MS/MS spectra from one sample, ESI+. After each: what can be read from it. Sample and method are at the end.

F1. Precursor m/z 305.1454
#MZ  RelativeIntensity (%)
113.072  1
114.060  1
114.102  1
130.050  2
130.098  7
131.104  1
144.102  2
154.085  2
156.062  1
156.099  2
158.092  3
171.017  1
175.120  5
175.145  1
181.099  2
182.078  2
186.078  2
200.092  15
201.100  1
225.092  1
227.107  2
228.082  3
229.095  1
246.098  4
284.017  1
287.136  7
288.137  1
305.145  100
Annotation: [M+H]+ of C11H20N4O6. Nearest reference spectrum Nopaline, N=C(N)NCCCC(NC(CCC(=O)O)C(=O)O)C(=O)O; the fit is partial, so an isomer is as likely. Compound class: Carboxylic acids and derivatives. Retention time: 0.3 min.

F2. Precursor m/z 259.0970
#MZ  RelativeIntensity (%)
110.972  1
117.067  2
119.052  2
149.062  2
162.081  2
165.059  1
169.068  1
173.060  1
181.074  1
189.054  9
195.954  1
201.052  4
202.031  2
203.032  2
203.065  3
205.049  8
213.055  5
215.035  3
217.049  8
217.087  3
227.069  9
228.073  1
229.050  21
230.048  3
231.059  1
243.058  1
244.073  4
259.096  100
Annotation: Ion formula C15H15O4+; adduct and structure open. Possibly formed in the source. Retention time: 0.3 min.

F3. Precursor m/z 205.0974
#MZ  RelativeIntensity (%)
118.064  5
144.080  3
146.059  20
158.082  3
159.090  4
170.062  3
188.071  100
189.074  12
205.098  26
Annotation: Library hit: Tryptophan; C11H12N2O2; [M+H]+; NC(Cc1c[nH]c2ccccc12)C(=O)O. Ambiguous: O=C(O)CNCc1c[nH]c2ccccc12 fits too. Retention time: 1.3 min.

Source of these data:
Source: Citrus sinensis
MS platform: maXis 4G
Preparation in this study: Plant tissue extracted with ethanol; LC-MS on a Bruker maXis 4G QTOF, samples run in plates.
Study design: Citrus trees in groves affected by huanglongbing (HLB, citrus greening) were sampled for leaves, roots and budwood, and extracted with ethanol for untargeted metabolomics. The design compares tissues and disease ratings across rootstocks, scions and groves.
Strain: Hamlin
Material: Roots
Health: Sick
Genotype: rootstock: Swingle
Hlb disease rating: 3
Study: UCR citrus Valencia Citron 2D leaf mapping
